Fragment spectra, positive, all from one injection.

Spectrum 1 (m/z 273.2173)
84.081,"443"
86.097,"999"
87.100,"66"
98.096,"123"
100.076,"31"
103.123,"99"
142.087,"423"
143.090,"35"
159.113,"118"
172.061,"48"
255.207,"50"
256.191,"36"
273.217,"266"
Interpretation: Likely formula C14H28N2O3 ([M+H]+, ion C14H29N2O3+). Elutes at 73 s.
Annotated peaks: m/z 84.081 C5H10N+ (loss of C9H19NO3); m/z 86.097 C5H12N+ (loss of C9H17NO3); m/z 98.096 C6H12N+ (loss of C8H17NO3); m/z 103.123 C5H15N2+ (loss of C9H14O3); m/z 142.087 C7H12NO2+ (loss of C7H17NO); m/z 159.113 C7H15N2O2+ (loss of C7H14O); m/z 255.207 C14H27N2O2+ (loss of H2O); m/z 273.217 precursor

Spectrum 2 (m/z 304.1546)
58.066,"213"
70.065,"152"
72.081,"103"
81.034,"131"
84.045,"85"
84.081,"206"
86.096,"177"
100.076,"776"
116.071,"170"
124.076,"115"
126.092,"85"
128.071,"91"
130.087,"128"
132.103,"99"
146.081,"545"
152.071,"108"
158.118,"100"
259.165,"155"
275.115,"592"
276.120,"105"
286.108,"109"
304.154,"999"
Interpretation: The ion is C17H22NO4+. Elutes at 76 s.
Annotated peaks: m/z 58.066 C3H8N+; m/z 70.065 C4H8N+; m/z 72.081 C4H10N+; m/z 81.034 C5H5O+; m/z 84.045 C4H6NO+; m/z 84.081 C5H10N+; m/z 86.096 C5H12N+; m/z 100.076 C5H10NO+; m/z 116.071 C5H10NO2+ (loss of C12H12O2); m/z 124.076 C7H10NO+ (loss of C10H12O3); m/z 126.092 C7H12NO+ (loss of C10H10O3); m/z 128.071 C6H10NO2+ (loss of C11H12O2); m/z 130.087 C6H12NO2+ (loss of C11H10O2); m/z 132.103 C6H14NO2+ (loss of C11H8O2); m/z 146.081 C6H12NO3+ (loss of C11H10O); m/z 152.071 C8H10NO2+ (loss of C9H12O2); m/z 158.118 C8H16NO2+ (loss of C9H6O2); m/z 275.115 C15H17NO4+•; m/z 304.154 precursor

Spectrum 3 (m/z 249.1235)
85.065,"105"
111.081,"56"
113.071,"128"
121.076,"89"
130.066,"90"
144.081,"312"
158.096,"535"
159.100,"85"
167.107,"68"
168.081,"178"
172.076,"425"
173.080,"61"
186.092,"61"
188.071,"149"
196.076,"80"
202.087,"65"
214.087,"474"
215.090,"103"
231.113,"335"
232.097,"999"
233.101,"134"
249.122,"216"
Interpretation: Likely formula C13H16N2O3 ([M+H]+, ion C13H17N2O3+). Elutes at 78 s.
Chance of each structure for C13H16N2O3 [M+H]+: 2-amino-3-[2-(2-hydroxyethyl)-1H-indol-3-yl]propanoic acid, NC(Cc1c(CCO)[nH]c2ccccc12)C(=O)O (0.19); NC(CC12OCCC1Nc1ccccc12)C(=O)O (0.03); NC(CC12CCOC1Nc1ccccc12)C(=O)O (0.03); not listed (0.75)
Annotated peaks: m/z 85.065 C5H9O+ (loss of C8H8N2O2); m/z 111.081 C7H11O+ (loss of C6H6N2O2); m/z 113.071 C5H9N2O+ (loss of C8H8O2); m/z 121.076 C7H9N2+ (loss of C6H8O3); m/z 130.066 C9H8N+ (loss of C4H9NO3); m/z 144.081 C10H10N+ (loss of C3H7NO3); m/z 158.096 C11H12N+ (loss of C2H5NO3); m/z 167.107 C10H15O2+ (loss of C3H2N2O); m/z 168.081 C12H10N+ (loss of CH7NO3); m/z 172.076 C11H10NO+ (loss of C2H7NO2); m/z 186.092 C12H12NO+ (loss of CH5NO2); m/z 188.071 C11H10NO2+ (loss of C2H7NO); m/z 196.076 C13H10NO+ (loss of 2 H2O + NH3); m/z 202.087 C12H12NO2+ (loss of CH5NO); m/z 214.087 C13H12NO2+ (loss of H2O + NH3); m/z 231.113 C13H15N2O2+ (loss of H2O); m/z 232.097 C13H14NO3+ (loss of NH3); m/z 249.122 precursor

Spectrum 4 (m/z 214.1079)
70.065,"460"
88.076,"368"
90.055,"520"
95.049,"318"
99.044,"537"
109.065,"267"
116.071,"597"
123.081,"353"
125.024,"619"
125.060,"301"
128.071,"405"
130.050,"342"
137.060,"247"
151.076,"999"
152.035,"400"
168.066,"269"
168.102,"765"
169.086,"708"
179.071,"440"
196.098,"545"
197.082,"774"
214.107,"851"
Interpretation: The ion is C10H16NO4+. Elutes at 79 s.
Annotated peaks: m/z 70.065 C4H8N+ (loss of C6H8O4); m/z 88.076 C4H10NO+ (loss of C6H6O3); m/z 90.055 C3H8NO2+ (loss of C7H8O2); m/z 95.049 C6H7O+ (loss of C4H9NO3); m/z 99.044 C5H7O2+ (loss of C5H9NO2); m/z 109.065 C7H9O+ (loss of C3H7NO3); m/z 116.071 C5H10NO2+ (loss of C5H6O2); m/z 123.081 C8H11O+ (loss of C2H5NO3); m/z 125.024 C6H5O3+ (loss of C4H11NO); m/z 125.060 C7H9O2+ (loss of C3H7NO2); m/z 128.071 C6H10NO2+ (loss of C4H6O2); m/z 130.050 C5H8NO3+ (loss of C5H8O); m/z 137.060 C8H9O2+ (loss of C2H7NO2); m/z 151.076 C9H11O2+ (loss of CH5NO2); m/z 152.035 C7H6NO3+ (loss of C3H10O); m/z 168.066 C8H10NO3+ (loss of C2H6O); m/z 168.102 C9H14NO2+ (loss of CH2O2); m/z 169.086 C9H13O3+ (loss of CH3NO); m/z 179.071 C10H11O3+ (loss of H2O + NH3); m/z 196.098 C10H14NO3+ (loss of H2O); m/z 197.082 C10H13O4+ (loss of NH3); m/z 214.107 precursor

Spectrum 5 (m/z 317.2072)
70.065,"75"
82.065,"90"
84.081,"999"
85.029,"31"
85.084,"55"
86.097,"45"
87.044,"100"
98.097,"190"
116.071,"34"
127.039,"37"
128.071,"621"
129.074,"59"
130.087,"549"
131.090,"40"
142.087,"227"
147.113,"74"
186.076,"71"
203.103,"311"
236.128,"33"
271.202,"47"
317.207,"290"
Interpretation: Likely formula C15H28N2O5 ([M+H]+, ion C15H29N2O5+). Class: Carboxylic acids and derivatives. Elutes at 80 s.
Annotated peaks: m/z 70.065 C4H8N+; m/z 82.065 C5H8N+; m/z 84.081 C5H10N+; m/z 86.097 C5H12N+; m/z 87.044 C4H7O2+; m/z 98.097 C6H12N+; m/z 128.071 C6H10NO2+ (loss of C9H19NO3); m/z 130.087 C6H12NO2+ (loss of C9H17NO3); m/z 142.087 C7H12NO2+ (loss of C8H17NO3); m/z 147.113 C6H15N2O2+ (loss of C9H14O3); m/z 186.076 C8H12NO4+ (loss of C7H17NO); m/z 203.103 C8H15N2O4+ (loss of C7H14O); m/z 271.202 C14H27N2O3+ (loss of CH2O2); m/z 317.207 precursor

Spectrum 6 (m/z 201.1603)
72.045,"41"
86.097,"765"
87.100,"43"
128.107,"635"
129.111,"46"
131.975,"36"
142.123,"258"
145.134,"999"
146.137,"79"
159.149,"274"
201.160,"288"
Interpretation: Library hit: CCC(=O)NCCCCCNC(C)=O; C10H20N2O2; [M+H]+. Elutes at 81 s.
Annotated peaks: m/z 72.045 C3H6NO+ (loss of C7H15NO); m/z 86.097 C5H12N+ (loss of C5H9NO2); m/z 128.107 C7H14NO+ (loss of C3H7NO); m/z 142.123 C8H16NO+ (piece *CCCCCNC(=O)CC); m/z 145.134 C7H17N2O+ (piece *NCCCCCNC(C)=O); m/z 159.149 C8H19N2O+ (loss of C2H2O); m/z 201.160 precursor

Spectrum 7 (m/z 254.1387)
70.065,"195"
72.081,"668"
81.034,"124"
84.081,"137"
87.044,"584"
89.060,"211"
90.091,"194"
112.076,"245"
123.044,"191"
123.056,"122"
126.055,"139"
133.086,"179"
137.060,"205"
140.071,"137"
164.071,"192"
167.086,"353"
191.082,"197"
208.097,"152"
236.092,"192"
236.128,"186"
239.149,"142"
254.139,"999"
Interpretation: Likely formula C13H19NO4 ([M+H]+, ion C13H20NO4+). Elutes at 86 s.
Annotated peaks: m/z 70.065 C4H8N+ (loss of C9H12O4); m/z 72.081 C4H10N+ (loss of C9H10O4); m/z 81.034 C5H5O+ (loss of C8H15NO3); m/z 84.081 C5H10N+ (loss of C8H10O4); m/z 87.044 C4H7O2+ (loss of C9H13NO2); m/z 89.060 C4H9O2+ (loss of C9H11NO2); m/z 90.091 C4H12NO+ (loss of C9H8O3); m/z 112.076 C6H10NO+ (loss of C7H10O3); m/z 123.044 C7H7O2+ (loss of C6H13NO2); m/z 126.055 C6H8NO2+ (loss of C7H12O2); m/z 133.086 C6H13O3+ (loss of C7H7NO); m/z 137.060 C8H9O2+ (loss of C5H11NO2); m/z 140.071 C7H10NO2+ (loss of C6H10O2); m/z 164.071 C9H10NO2+ (loss of C4H10O2); m/z 208.097 C11H14NO3+ (loss of C2H6O); m/z 236.128 C13H18NO3+ (loss of H2O); m/z 254.139 precursor

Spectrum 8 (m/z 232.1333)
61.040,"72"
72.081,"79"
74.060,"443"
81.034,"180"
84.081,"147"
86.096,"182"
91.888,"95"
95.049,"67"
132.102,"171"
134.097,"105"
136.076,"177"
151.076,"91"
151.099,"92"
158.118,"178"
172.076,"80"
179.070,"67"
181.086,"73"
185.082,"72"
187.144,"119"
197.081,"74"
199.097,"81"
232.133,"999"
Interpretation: The ion is C14H18NO2+. Elutes at 87 s.
Annotated peaks: m/z 72.081 C4H10N+ (loss of C10H8O2); m/z 74.060 C3H8NO+ (loss of C11H10O); m/z 81.034 C5H5O+ (loss of C9H13NO); m/z 84.081 C5H10N+ (loss of C9H8O2); m/z 86.096 C5H12N+ (loss of C9H6O2); m/z 95.049 C6H7O+ (loss of C8H11NO); m/z 132.102 C6H14NO2+ (loss of C8H4); m/z 134.097 C9H12N+ (loss of C5H6O2); m/z 136.076 C8H10NO+ (loss of C6H8O); m/z 151.076 C9H11O2+ (loss of C5H7N); m/z 151.099 C9H13NO+•; m/z 172.076 C11H10NO+ (loss of C3H8O); m/z 232.133 precursor

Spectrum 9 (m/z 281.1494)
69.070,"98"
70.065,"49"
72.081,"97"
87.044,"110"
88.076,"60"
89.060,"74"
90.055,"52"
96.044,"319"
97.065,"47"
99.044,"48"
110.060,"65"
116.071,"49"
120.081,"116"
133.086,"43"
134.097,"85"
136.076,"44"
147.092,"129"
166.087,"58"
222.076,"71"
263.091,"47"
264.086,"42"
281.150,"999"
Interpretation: Tentative composition C14H21N2O4+. Elutes at 89 s.
Annotated peaks: m/z 69.070 C5H9+; m/z 70.065 C4H8N+; m/z 72.081 C4H10N+; m/z 87.044 C4H7O2+ (loss of C10H14N2O2); m/z 88.076 C4H10NO+ (loss of C10H11NO3); m/z 90.055 C3H8NO2+ (loss of C11H13NO2); m/z 96.044 C5H6NO+ (loss of C9H15NO3); m/z 97.065 C6H9O+ (loss of C8H12N2O3); m/z 99.044 C5H7O2+ (loss of C9H14N2O2); m/z 110.060 C6H8NO+ (loss of C8H13NO3); m/z 116.071 C5H10NO2+ (loss of C9H11NO2); m/z 120.081 C8H10N+ (loss of C6H11NO4); m/z 134.097 C9H12N+ (loss of C5H9NO4); m/z 136.076 C8H10NO+ (loss of C6H11NO3); m/z 147.092 C9H11N2+ (loss of C5H10O4); m/z 166.087 C9H12NO2+ (loss of C5H9NO2); m/z 222.076 C11H12NO4+ (loss of C3H9N); m/z 281.150 precursor

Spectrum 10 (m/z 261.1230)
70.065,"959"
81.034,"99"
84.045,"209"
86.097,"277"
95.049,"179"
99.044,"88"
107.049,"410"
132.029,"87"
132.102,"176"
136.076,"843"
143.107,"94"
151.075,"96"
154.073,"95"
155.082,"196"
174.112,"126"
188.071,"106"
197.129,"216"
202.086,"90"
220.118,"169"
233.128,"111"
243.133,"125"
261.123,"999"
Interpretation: The ion is C14H17N2O3+. Elutes at 89 s.
Annotated peaks: m/z 70.065 C4H8N+ (loss of C10H9NO3); m/z 81.034 C5H5O+ (loss of C9H12N2O2); m/z 84.045 C4H6NO+ (loss of C10H11NO2); m/z 86.097 C5H12N+ (loss of C9H5NO3); m/z 95.049 C6H7O+ (loss of C8H10N2O2); m/z 99.044 C5H7O2+ (loss of C9H10N2O); m/z 107.049 C7H7O+ (loss of C7H10N2O2); m/z 136.076 C8H10NO+ (loss of C6H7NO2); m/z 151.075 C9H11O2+ (loss of C5H6N2O); m/z 155.082 C7H11N2O2+ (loss of C7H6O); m/z 188.071 C11H10NO2+ (loss of C3H7NO); m/z 202.086 C12H12NO2+ (loss of C2H5NO); m/z 233.128 C13H17N2O2+ (loss of CO); m/z 261.123 precursor

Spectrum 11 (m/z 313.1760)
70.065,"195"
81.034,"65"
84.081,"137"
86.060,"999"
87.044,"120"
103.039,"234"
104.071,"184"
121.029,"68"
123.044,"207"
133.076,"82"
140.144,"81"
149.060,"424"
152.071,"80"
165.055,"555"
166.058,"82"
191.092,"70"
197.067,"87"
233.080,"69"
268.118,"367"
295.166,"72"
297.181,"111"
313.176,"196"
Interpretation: Likely formula C15H21NO5 ([M+NH4]+, ion C15H25N2O5+). Elutes at 97 s.
Annotated peaks: m/z 70.065 C4H8N+; m/z 81.034 C5H5O+; m/z 84.081 C5H10N+; m/z 86.060 C4H8NO+; m/z 87.044 C4H7O2+; m/z 103.039 C4H7O3+; m/z 104.071 C4H10NO2+; m/z 121.029 C7H5O2+ (loss of C8H20N2O3); m/z 123.044 C7H7O2+ (loss of C8H18N2O3); m/z 133.076 C8H9N2+ (loss of C7H16O5); m/z 140.144 C9H18N+ (loss of C6H7NO5); m/z 149.060 C9H9O2+ (loss of C6H16N2O3); m/z 152.071 C8H10NO2+ (loss of C7H15NO3); m/z 165.055 C9H9O3+ (loss of C6H16N2O2); m/z 191.092 C8H15O5+ (loss of C7H10N2); m/z 268.118 C13H18NO5+ (loss of C2H7N); m/z 295.166 C15H23N2O4+ (loss of H2O); m/z 313.176 precursor

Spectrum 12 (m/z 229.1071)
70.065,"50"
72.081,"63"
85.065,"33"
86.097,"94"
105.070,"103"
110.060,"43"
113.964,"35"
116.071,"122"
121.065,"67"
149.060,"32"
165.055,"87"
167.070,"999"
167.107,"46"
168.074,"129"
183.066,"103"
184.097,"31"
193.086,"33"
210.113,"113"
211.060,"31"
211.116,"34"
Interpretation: Likely formula C11H16O5 ([M+H]+, ion C11H17O5+). Elutes at 104 s.
Annotated peaks: m/z 105.070 C8H9+ (loss of C3H8O5); m/z 121.065 C8H9O+ (loss of C3H8O4); m/z 165.055 C9H9O3+ (loss of C2H8O2); m/z 167.070 C9H11O3+ (loss of C2H6O2); m/z 167.107 C10H15O2+ (loss of CH2O3); m/z 183.066 C9H11O4+ (loss of C2H6O)

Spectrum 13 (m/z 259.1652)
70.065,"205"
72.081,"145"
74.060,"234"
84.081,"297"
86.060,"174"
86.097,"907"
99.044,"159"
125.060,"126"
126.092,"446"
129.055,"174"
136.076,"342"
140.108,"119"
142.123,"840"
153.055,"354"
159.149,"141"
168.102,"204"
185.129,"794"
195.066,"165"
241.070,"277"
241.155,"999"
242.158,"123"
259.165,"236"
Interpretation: Likely formula C12H22N2O4 ([M+H]+, ion C12H23N2O4+). Elutes at 106 s.
Chance of each structure for C12H22N2O4 [M+H]+: CCC(=O)NCCCCCNC(=O)CCC(=O)O (in silico) (0.17); not listed (0.83)
Annotated peaks: m/z 70.065 C4H8N+ (loss of C8H15NO4); m/z 72.081 C4H10N+ (loss of C8H13NO4); m/z 74.060 C3H8NO+ (loss of C9H15NO3); m/z 84.081 C5H10N+ (loss of C7H13NO4); m/z 86.060 C4H8NO+ (loss of C8H15NO3); m/z 86.097 C5H12N+ (loss of C7H11NO4); m/z 99.044 C5H7O2+ (loss of C7H16N2O2); m/z 125.060 C7H9O2+ (loss of C5H14N2O2); m/z 126.092 C7H12NO+ (loss of C5H11NO3); m/z 129.055 C6H9O3+ (loss of C6H14N2O); m/z 136.076 C8H10NO+ (loss of C4H13NO3); m/z 140.108 C8H14NO+ (loss of C4H9NO3); m/z 142.123 C8H16NO+ (loss of C4H7NO3); m/z 159.149 C8H19N2O+ (loss of C4H4O3); m/z 168.102 C9H14NO2+ (loss of C3H9NO2); m/z 185.129 C9H17N2O2+ (loss of C3H6O2); m/z 241.155 C12H21N2O3+ (loss of H2O); m/z 259.165 precursor

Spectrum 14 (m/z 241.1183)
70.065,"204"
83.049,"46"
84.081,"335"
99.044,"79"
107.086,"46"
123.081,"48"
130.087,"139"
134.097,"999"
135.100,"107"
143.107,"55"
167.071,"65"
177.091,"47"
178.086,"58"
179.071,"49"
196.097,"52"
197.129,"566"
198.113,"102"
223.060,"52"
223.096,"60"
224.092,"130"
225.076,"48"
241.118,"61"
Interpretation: Likely formula C11H16N2O4 ([M+H]+, ion C11H17N2O4+). Class: Carboxylic acids and derivatives. Elutes at 108 s.
Chance of each structure for C11H16N2O4 [M+H]+: NC(CCCCn1cccc1C(=O)O)C(=O)O (in silico) (0.12); not listed (0.88)
Annotated peaks: m/z 70.065 C4H8N+ (loss of C7H9NO4); m/z 83.049 C5H7O+ (loss of C6H10N2O3); m/z 84.081 C5H10N+ (loss of C6H7NO4); m/z 99.044 C5H7O2+ (loss of C6H10N2O2); m/z 107.086 C8H11+ (loss of C3H6N2O4); m/z 123.081 C8H11O+ (loss of C3H6N2O3); m/z 130.087 C6H12NO2+ (loss of C5H5NO2); m/z 134.097 C9H12N+ (loss of C2H5NO4); m/z 143.107 C8H15O2+ (loss of C3H2N2O2); m/z 167.071 C9H11O3+ (loss of C2H6N2O); m/z 178.086 C10H12NO2+ (loss of CH5NO2); m/z 179.071 C10H11O3+ (loss of CH6N2O); m/z 196.097 C10H14NO3+ (loss of CH3NO); m/z 197.129 C10H17N2O2+ (loss of CO2); m/z 198.113 C10H16NO3+ (loss of HNCO); m/z 224.092 C11H14NO4+ (loss of NH3); m/z 241.118 precursor

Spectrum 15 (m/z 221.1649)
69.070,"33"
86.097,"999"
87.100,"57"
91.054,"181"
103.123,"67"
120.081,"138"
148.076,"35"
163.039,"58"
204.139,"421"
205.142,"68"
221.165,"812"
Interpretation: Likely formula C13H20N2O ([M+H]+, ion C13H21N2O+). Class: Benzene and substituted derivatives. Elutes at 110 s.
Chance of each structure for C13H20N2O [M+H]+: N-(5-aminopentyl)-2-phenylacetamide, NCCCCCNC(=O)Cc1ccccc1 (in silico) (0.23); not listed (0.77)
Annotated peaks: m/z 86.097 C5H12N+ (loss of C8H9NO); m/z 91.054 C7H7+ (loss of C6H14N2O); m/z 103.123 C5H15N2+ (loss of C8H6O); m/z 120.081 C8H10N+ (loss of C5H11NO); m/z 204.139 C13H18NO+ (loss of NH3); m/z 221.165 precursor

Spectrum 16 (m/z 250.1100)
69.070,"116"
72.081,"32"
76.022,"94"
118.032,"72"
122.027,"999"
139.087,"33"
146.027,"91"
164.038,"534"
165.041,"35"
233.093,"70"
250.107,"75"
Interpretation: Likely formula C10H19NO4S ([M+H]+, ion C10H20NO4S+). Class: Carboxylic acids and derivatives. Elutes at 112 s.
Chance of each structure for C10H19NO4S [M+H]+: N-acetylfelinine*, CC(=O)NC(CSC(C)(C)CCO)C(=O)O (0.17); CC(=O)NC(CSCCC(C)(C)O)C(=O)O (0.04); not listed (0.79)
Annotated peaks: m/z 69.070 C5H9+ (loss of C5H11NO4S); m/z 76.022 C2H6NS+ (loss of C8H14O4); m/z 118.032 C4H8NOS+ (loss of C6H12O3); m/z 122.027 C3H8NO2S+ (loss of C7H12O2); m/z 146.027 C5H8NO2S+ (loss of C5H12O2); m/z 164.038 C5H10NO3S+ (loss of C5H10O)

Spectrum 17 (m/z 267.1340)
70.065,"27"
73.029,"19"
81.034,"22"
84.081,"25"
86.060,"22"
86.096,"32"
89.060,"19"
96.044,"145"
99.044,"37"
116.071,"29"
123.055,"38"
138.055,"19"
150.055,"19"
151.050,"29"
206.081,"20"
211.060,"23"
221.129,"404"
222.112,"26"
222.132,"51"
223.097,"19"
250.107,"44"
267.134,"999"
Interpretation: Likely formula C13H18N2O4 ([M+H]+, ion C13H19N2O4+). Elutes at 113 s.
Annotated peaks: m/z 70.065 C4H8N+ (loss of C9H11NO4); m/z 73.029 C3H5O2+ (loss of C10H14N2O2); m/z 81.034 C5H5O+ (loss of C8H14N2O3); m/z 84.081 C5H10N+ (loss of C8H9NO4); m/z 86.060 C4H8NO+ (loss of C9H11NO3); m/z 86.096 C5H12N+ (loss of C8H7NO4); m/z 89.060 C4H9O2+ (loss of C9H10N2O2); m/z 96.044 C5H6NO+ (loss of C8H13NO3); m/z 99.044 C5H7O2+ (loss of C8H12N2O2); m/z 116.071 C5H10NO2+ (loss of C8H9NO2); m/z 123.055 C6H7N2O+ (loss of C7H12O3); m/z 138.055 C7H8NO2+ (loss of C6H11NO2); m/z 150.055 C8H8NO2+ (loss of C5H11NO2); m/z 151.050 C7H7N2O2+ (loss of C6H12O2); m/z 206.081 C11H12NO3+ (loss of C2H7NO); m/z 221.129 C12H17N2O2+ (loss of CH2O2); m/z 222.112 C12H16NO3+ (loss of CH3NO); m/z 223.097 C12H15O4+ (loss of CH4N2); m/z 250.107 C13H16NO4+ (loss of NH3); m/z 267.134 precursor

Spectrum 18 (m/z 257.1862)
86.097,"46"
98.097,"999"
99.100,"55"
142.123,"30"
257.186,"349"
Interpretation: Likely formula C13H24N2O3 ([M+H]+, ion C13H25N2O3+). Class: Carboxylic acids and derivatives. Elutes at 115 s.
Annotated peaks: m/z 86.097 C5H12N+ (loss of C8H13NO3); m/z 98.097 C6H12N+ (loss of C7H13NO3); m/z 257.186 precursor

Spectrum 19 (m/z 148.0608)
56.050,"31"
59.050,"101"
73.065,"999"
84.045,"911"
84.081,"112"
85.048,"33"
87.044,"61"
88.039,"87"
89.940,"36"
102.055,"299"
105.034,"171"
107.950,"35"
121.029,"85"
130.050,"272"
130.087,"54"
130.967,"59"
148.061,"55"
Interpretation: Tentative composition C5H10NO4+. Another ion of the same compound would help confirm this. Elutes at 116 s.
Annotated peaks: m/z 59.050 C3H7O+ (loss of C2H3NO3); m/z 73.065 C4H9O+ (loss of CHNO3); m/z 84.045 C4H6NO+ (loss of CH2O2 + H2O); m/z 87.044 C4H7O2+ (loss of CH3NO2); m/z 88.039 C3H6NO2+ (loss of C2H4O2); m/z 102.055 C4H8NO2+ (loss of CH2O2); m/z 130.050 C5H8NO3+ (loss of H2O); m/z 148.061 precursor

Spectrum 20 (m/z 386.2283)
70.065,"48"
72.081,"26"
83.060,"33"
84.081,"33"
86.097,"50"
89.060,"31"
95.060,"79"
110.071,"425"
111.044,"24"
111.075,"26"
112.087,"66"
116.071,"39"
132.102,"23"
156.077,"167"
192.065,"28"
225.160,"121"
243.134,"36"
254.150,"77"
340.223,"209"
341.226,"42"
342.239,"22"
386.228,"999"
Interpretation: Tentative composition C18H32N3O6+. Class: Carboxylic acids and derivatives. Elutes at 116 s.
Annotated peaks: m/z 70.065 C4H8N+; m/z 72.081 C4H10N+; m/z 83.060 C4H7N2+; m/z 84.081 C5H10N+; m/z 86.097 C5H12N+; m/z 89.060 C4H9O2+; m/z 95.060 C5H7N2+; m/z 110.071 C5H8N3+; m/z 111.044 C6H7O2+; m/z 112.087 C5H10N3+; m/z 116.071 C5H10NO2+; m/z 132.102 C6H14NO2+; m/z 156.077 C6H10N3O2+; m/z 192.065 C10H10NO3+ (loss of C8H22N2O3); m/z 225.160 C12H21N2O2+ (loss of C6H11NO4); m/z 243.134 C11H19N2O4+ (loss of C7H13NO2); m/z 254.150 C12H20N3O3+ (loss of C6H12O3); m/z 340.223 C17H30N3O4+ (loss of CH2O2); m/z 342.239 C17H32N3O4+ (loss of CO2); m/z 386.228 precursor

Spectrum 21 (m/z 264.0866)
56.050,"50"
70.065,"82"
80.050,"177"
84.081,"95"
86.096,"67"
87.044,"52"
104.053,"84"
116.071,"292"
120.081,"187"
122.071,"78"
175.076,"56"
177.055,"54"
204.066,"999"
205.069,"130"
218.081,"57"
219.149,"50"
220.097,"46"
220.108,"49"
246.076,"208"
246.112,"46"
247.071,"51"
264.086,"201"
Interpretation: Likely formula C13H13NO5 ([M+H]+, ion C13H14NO5+). Elutes at 116 s.
Annotated peaks: m/z 56.050 C3H6N+; m/z 70.065 C4H8N+ (loss of C9H6O5); m/z 80.050 C5H6N+ (loss of C8H8O5); m/z 84.081 C5H10N+ (loss of C8H4O5); m/z 87.044 C4H7O2+ (loss of C9H7NO3); m/z 116.071 C5H10NO2+ (loss of C8H4O3); m/z 120.081 C8H10N+ (loss of C5H4O5); m/z 175.076 C11H11O2+ (loss of C2H3NO3); m/z 177.055 C10H9O3+ (loss of C3H5NO2); m/z 204.066 C11H10NO3+ (loss of C2H4O2); m/z 218.081 C12H12NO3+ (loss of CH2O2); m/z 220.097 C12H14NO3+ (loss of CO2); m/z 246.076 C13H12NO4+ (loss of H2O); m/z 264.086 precursor

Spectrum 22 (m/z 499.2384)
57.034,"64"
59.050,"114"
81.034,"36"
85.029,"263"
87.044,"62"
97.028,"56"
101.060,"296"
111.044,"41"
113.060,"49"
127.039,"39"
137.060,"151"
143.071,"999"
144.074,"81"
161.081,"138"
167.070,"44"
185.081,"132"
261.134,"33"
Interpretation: The ion is C21H39O13+. Elutes at 119 s.
Annotated peaks: m/z 57.034 C3H5O+; m/z 59.050 C3H7O+; m/z 85.029 C4H5O2+; m/z 87.044 C4H7O2+; m/z 97.028 C5H5O2+; m/z 101.060 C5H9O2+; m/z 111.044 C6H7O2+; m/z 113.060 C6H9O2+; m/z 137.060 C8H9O2+; m/z 143.071 C7H11O3+; m/z 161.081 C7H13O4+; m/z 167.070 C9H11O3+; m/z 185.081 C9H13O4+

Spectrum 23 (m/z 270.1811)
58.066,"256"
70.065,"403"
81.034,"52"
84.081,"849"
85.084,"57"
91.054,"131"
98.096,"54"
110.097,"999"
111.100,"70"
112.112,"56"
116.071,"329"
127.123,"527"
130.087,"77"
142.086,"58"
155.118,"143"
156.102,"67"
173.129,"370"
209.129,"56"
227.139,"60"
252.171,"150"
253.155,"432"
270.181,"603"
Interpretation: Likely formula C13H23N3O3 ([M+H]+, ion C13H24N3O3+). Class: Carboxylic acids and derivatives. Elutes at 121 s.
Annotated peaks: m/z 58.066 C3H8N+; m/z 70.065 C4H8N+; m/z 81.034 C5H5O+ (loss of C8H19N3O2); m/z 84.081 C5H10N+ (loss of C8H14N2O3); m/z 91.054 C7H7+ (loss of C6H17N3O3); m/z 98.096 C6H12N+ (loss of C7H12N2O3); m/z 110.097 C7H12N+ (loss of C6H12N2O3); m/z 112.112 C7H14N+ (loss of C6H10N2O3); m/z 116.071 C5H10NO2+ (loss of C8H14N2O); m/z 127.123 C7H15N2+ (loss of C6H9NO3); m/z 130.087 C6H12NO2+ (loss of C7H12N2O); m/z 142.086 C7H12NO2+ (loss of C6H12N2O); m/z 155.118 C8H15N2O+ (loss of C5H9NO2); m/z 156.102 C8H14NO2+ (loss of C5H10N2O); m/z 173.129 C8H17N2O2+ (loss of C5H7NO); m/z 209.129 C11H17N2O2+ (loss of C2H7NO); m/z 227.139 C11H19N2O3+ (loss of C2H5N); m/z 252.171 C13H22N3O2+ (loss of H2O); m/z 253.155 C13H21N2O3+ (loss of NH3); m/z 270.181 precursor

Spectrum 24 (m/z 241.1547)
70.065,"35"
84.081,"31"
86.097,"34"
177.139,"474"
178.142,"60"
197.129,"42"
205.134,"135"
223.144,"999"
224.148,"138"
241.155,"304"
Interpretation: The ion is C12H21N2O3+. Elutes at 121 s.
Annotated peaks: m/z 177.139 C11H17N2+ (loss of CH2O2 + H2O); m/z 197.129 C10H17N2O2+ (loss of C2H4O); m/z 205.134 C12H17N2O+ (loss of 2 H2O); m/z 223.144 C12H19N2O2+ (loss of H2O); m/z 241.155 precursor

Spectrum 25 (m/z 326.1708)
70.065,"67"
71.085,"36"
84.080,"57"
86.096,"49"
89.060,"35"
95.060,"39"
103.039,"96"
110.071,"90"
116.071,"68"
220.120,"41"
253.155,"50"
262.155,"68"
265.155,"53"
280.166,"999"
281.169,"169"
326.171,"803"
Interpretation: Likely formula C15H23N3O5 ([M+H]+, ion C15H24N3O5+). Elutes at 123 s.
Annotated peaks: m/z 70.065 C4H8N+; m/z 84.080 C5H10N+; m/z 86.096 C5H12N+; m/z 103.039 C4H7O3+; m/z 110.071 C5H8N3+; m/z 116.071 C5H10NO2+; m/z 253.155 C13H21N2O3+ (loss of C2H3NO2); m/z 262.155 C14H20N3O2+ (loss of CH2O2 + H2O); m/z 265.155 C14H21N2O3+ (loss of CH3NO2); m/z 280.166 C14H22N3O3+ (loss of CH2O2); m/z 326.171 precursor

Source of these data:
Sample origin: Homo sapiens
Instrument: Q Exactive
Study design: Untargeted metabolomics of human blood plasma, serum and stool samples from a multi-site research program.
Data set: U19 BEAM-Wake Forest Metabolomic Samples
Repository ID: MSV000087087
